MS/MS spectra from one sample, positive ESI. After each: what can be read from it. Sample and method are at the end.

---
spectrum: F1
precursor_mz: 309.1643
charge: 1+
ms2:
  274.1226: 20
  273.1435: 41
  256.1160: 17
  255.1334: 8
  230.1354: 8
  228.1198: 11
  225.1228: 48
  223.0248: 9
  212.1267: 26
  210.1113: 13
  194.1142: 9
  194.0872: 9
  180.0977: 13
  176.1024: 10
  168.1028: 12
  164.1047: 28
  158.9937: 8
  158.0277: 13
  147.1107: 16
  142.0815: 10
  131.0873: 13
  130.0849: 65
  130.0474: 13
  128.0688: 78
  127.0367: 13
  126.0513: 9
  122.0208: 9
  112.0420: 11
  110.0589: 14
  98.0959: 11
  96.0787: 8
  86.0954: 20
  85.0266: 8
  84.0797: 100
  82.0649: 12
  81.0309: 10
C12H24N2O7, [M+H]+: fructosyl-lysine or an isomer (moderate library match). NC(CCCCNCC(=O)C(O)C(O)C(O)CO)C(=O)O. Retention time: 0.2 min.
Fragment ions: m/z 273.1435 C12H21N2O5+ (2 H2O lost); m/z 255.1334 C12H19N2O4+ (3 H2O lost); m/z 228.1198 C11H18NO4+ (CH7NO3 lost); m/z 225.1228 C11H17N2O3+ (CH8O4 lost); m/z 212.1267 C11H18NO3+ (CH7NO4 lost); m/z 210.1113 C11H16NO3+ (CH9NO4 lost); m/z 194.1142 C11H16NO2+; m/z 164.1047 C10H14NO+; m/z 147.1107 C6H15N2O2+; m/z 130.0849 C6H12NO2+; m/z 128.0688 C6H10NO2+; m/z 127.0367 C6H7O3+; m/z 110.0589 C6H8NO+; m/z 98.0959 C6H12N+; m/z 96.0787 C6H10N+; m/z 86.0954 C5H12N+; m/z 85.0266 C4H5O2+; m/z 84.0797 C5H10N+; m/z 82.0649 C5H8N+

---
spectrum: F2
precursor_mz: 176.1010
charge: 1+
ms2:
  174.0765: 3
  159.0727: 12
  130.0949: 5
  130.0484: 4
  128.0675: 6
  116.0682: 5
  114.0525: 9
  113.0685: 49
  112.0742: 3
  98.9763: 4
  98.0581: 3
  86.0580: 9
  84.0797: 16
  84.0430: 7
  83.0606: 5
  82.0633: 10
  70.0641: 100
[M+H]+ of C6H13N3O3. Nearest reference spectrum Citrulline, C(CNC(N)=O)CC(N)C(=O)O; the fit is partial, so an isomer is as likely. Retention time: 0.3 min.
Fragment ions: m/z 116.0682 C5H10NO2+ (CH4N2O lost); m/z 114.0525 C5H8NO2+ (CH6N2O lost); m/z 113.0685 C5H9N2O+ (CH5NO2 lost); m/z 86.0580 C4H8NO+ (C2H6N2O2 lost); m/z 70.0641 C4H8N+

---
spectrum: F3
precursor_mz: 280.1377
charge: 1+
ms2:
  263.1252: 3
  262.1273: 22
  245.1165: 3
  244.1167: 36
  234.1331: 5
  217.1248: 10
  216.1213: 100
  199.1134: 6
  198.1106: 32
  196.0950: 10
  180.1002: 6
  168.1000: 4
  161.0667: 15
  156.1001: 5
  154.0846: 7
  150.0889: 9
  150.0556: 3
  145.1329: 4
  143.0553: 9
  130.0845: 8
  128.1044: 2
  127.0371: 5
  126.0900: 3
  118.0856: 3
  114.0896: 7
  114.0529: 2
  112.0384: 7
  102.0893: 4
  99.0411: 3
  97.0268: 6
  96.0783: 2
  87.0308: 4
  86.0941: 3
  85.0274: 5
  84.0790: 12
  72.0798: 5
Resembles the [M+H]+ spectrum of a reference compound (CC(C)(C)C(N)C(=O)OCC(=O)C(O)C(O)C(O)CO, m/z 294.1547); the precursor differs by -CH2. Formula C11H21NO7, [M+H]+. The link is tentative. Retention time: 0.3 min.
Fragment ions: m/z 262.1273 C11H20NO6+ (H2O lost); m/z 244.1167 C11H18NO5+ (2 H2O lost); m/z 234.1331 C10H20NO5+ (CH2O2 lost); m/z 216.1213 C10H18NO4+ (CH2O2 + H2O lost); m/z 198.1106 C10H16NO3+ (CH6O4 lost); m/z 196.0950 C10H14NO3+ (CH8O4 lost); m/z 168.1000 C9H14NO2+; m/z 156.1001 C8H14NO2+; m/z 154.0846 C8H12NO2+; m/z 150.0889 C9H12NO+; m/z 130.0845 C6H12NO2+; m/z 128.1044 C7H14NO+; m/z 118.0856 C5H12NO2+; m/z 114.0896 C6H12NO+; m/z 102.0893 C5H12NO+; m/z 97.0268 C5H5O2+; m/z 85.0274 C4H5O2+; m/z 84.0790 C5H10N+; m/z 72.0798 C4H10N+

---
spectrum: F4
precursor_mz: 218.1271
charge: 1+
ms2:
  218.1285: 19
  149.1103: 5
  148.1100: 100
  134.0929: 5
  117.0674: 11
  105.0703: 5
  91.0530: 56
Ion C12H16N3O+, likely [M+H]+ of C12H15N3O; structure open. Confidence 0.98. Retention time: 2.6 min.
Fragment ions: m/z 218.1285 C12H16N3O+ precursor; m/z 148.1100 C10H14N+ (C2H2N2O lost); m/z 117.0674 C9H9+; m/z 91.0530 C7H7+

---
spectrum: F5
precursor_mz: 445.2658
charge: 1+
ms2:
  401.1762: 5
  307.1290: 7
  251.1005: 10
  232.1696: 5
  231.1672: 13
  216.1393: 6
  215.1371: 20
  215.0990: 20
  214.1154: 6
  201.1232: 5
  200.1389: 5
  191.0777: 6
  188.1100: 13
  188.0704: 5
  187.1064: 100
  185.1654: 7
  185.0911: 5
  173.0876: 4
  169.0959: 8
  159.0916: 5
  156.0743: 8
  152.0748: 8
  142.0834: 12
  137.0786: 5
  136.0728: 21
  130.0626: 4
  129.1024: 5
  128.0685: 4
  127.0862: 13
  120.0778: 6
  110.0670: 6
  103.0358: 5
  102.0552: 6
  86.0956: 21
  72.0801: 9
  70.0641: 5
Ion C20H37N4O7+, likely [M+H]+ of C20H36N4O7; structure open. Confidence 0.93. Retention time: 3.0 min.
Structure candidates for C20H36N4O7 [M+H]+, most likely first: 16% CC(C)CC(NC(=O)C(NC(=O)C(N)CC(=O)O)C(C)C)C(=O)NC(C(=O)O)C(C)C (in silico); 5% CCC(C)C(NC(=O)C(NC(=O)C(N)CC(=O)O)C(C)C)C(=O)NC(C(=O)O)C(C)C (in silico); 79% something else
Fragment ions: m/z 231.1672 C11H23N2O3+; m/z 215.1371 C10H19N2O3+; m/z 215.0990 C9H15N2O4+; m/z 214.1154 C9H16N3O3+; m/z 187.1064 C8H15N2O3+; m/z 185.0911 C8H13N2O3+; m/z 169.0959 C8H13N2O2+; m/z 156.0743 C6H10N3O2+; m/z 130.0626 C9H8N+; m/z 128.0685 C6H10NO2+; m/z 127.0862 C6H11N2O+; m/z 102.0552 C4H8NO2+; m/z 86.0956 C5H12N+; m/z 72.0801 C4H10N+; m/z 70.0641 C4H8N+

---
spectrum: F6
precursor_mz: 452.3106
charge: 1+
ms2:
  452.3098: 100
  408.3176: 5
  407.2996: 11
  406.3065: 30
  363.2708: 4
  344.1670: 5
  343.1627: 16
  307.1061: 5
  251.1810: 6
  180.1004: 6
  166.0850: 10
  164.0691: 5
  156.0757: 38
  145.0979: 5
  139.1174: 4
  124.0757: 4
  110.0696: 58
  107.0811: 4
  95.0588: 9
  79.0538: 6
Ion C24H42N3O5+, likely [M+H]+ of C24H41N3O5; structure open. Likely class: Carboxylic acids and derivatives. Confidence 0.90. Retention time: 4.3 min.
Structure candidates for C24H41N3O5 [M+H]+, most likely first: 12% O=C(O)CCCCCCCCCCCCCCCCC(=O)NC(Cc1cnc[nH]1)C(=O)O (in silico); 4% O=C(CCCCCCCC1OC1CCCCCCCCO)NC(Cc1cnc[nH]1)C(=O)O (in silico); 84% something else
Fragment ions: m/z 452.3098 C24H42N3O5+ precursor; m/z 408.3176 C23H42N3O3+ (CO2 lost); m/z 180.1004 C10H14NO2+; m/z 166.0850 C9H12NO2+; m/z 164.0691 C9H10NO2+; m/z 156.0757 C6H10N3O2+; m/z 124.0757 C7H10NO+; m/z 110.0696 C5H8N3+; m/z 107.0811 C3H11N2O2+; m/z 95.0588 C5H7N2+; m/z 79.0538 C6H7+

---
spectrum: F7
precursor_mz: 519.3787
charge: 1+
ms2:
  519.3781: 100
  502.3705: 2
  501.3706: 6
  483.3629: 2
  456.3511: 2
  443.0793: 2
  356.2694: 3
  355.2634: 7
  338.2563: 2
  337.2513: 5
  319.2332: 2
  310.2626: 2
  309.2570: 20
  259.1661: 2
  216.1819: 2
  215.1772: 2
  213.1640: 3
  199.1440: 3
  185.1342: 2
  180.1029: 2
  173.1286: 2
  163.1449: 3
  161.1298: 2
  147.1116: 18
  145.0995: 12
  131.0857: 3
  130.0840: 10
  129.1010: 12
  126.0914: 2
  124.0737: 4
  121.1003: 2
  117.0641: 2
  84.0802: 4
Ion C30H51N2O5+, likely [M+H]+ of C30H50N2O5; structure open. Confidence 0.90. Retention time: 4.4 min.
Structure candidates for C30H50N2O5 [M+H]+, most likely first: 8% CC(CCC(=O)NC(CCCCN)C(=O)O)C1CCC2C3CCC4CC(O)CCC4(C)C3CC(=O)C12C (in silico); 7% CC(CCC(=O)NC(CCCCN)C(=O)O)C12CCC3C4C(O)CC5CC(O)CCC5(C)C4CCC31C2; 3% CC(=CCC(=O)NC(CCCCN)C(=O)O)C1CCC2C3C(O)CC4CC(O)CCC4(C)C3CCC12C (in silico); 82% something else
Fragment ions: m/z 519.3781 C30H51N2O5+ precursor; m/z 319.2332 C19H31N2O2+; m/z 309.2570 C23H33+; m/z 259.1661 C17H23O2+; m/z 215.1772 C16H23+; m/z 161.1298 C12H17+; m/z 147.1116 C6H15N2O2+; m/z 145.0995 C11H13+; m/z 130.0840 C6H12NO2+; m/z 129.1010 C6H13N2O+; m/z 126.0914 C7H12NO+; m/z 124.0737 C7H10NO+; m/z 121.1003 C9H13+; m/z 117.0641 C4H9N2O2+; m/z 84.0802 C5H10N+

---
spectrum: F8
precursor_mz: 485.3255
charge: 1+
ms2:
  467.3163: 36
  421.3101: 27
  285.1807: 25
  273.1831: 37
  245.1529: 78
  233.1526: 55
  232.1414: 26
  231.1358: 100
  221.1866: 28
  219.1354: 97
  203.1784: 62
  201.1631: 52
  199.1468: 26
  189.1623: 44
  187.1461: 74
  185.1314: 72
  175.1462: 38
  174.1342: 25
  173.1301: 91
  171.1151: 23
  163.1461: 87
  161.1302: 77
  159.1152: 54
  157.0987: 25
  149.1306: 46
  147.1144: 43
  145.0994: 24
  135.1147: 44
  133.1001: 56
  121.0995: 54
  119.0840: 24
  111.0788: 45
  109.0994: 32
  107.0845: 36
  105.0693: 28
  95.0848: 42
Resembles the [M+H]+ spectrum of a known compound (C=C(C)C1CCC2(C(=O)O)CCC3(C)C(CCC4C5(C)CCC(=O)C(C)(C)C5C(O)CC43C)C12, m/z 471.3469); the precursor differs by +O -H2. Likely C30H44O5, observed as [M+H]+. The link is tentative. Retention time: 5.5 min.
Fragment ions: m/z 245.1529 C16H21O2+; m/z 233.1526 C15H21O2+; m/z 231.1358 C15H19O2+; m/z 219.1354 C14H19O2+; m/z 203.1784 C15H23+; m/z 201.1631 C15H21+; m/z 199.1468 C15H19+; m/z 189.1623 C14H21+; m/z 187.1461 C14H19+; m/z 185.1314 C14H17+; m/z 175.1462 C13H19+; m/z 173.1301 C13H17+; m/z 171.1151 C13H15+; m/z 163.1461 C12H19+; m/z 161.1302 C12H17+; m/z 159.1152 C12H15+; m/z 157.0987 C12H13+; m/z 149.1306 C11H17+; m/z 147.1144 C11H15+; m/z 145.0994 C11H13+; m/z 135.1147 C10H15+; m/z 133.1001 C10H13+; m/z 121.0995 C9H13+; m/z 119.0840 C9H11+; m/z 109.0994 C8H13+; m/z 107.0845 C8H11+; m/z 105.0693 C8H9+; m/z 95.0848 C7H11+

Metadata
Source: Homo sapiens
MS platform: maXis
Preparation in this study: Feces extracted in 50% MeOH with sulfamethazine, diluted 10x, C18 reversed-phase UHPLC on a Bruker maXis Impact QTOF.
Method: C18 RP-UHPLC, Bruker maXis Impact
Extract: 50% methanol
Clinical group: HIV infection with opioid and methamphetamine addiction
Treatment: no buffer
Material: feces
Dataset: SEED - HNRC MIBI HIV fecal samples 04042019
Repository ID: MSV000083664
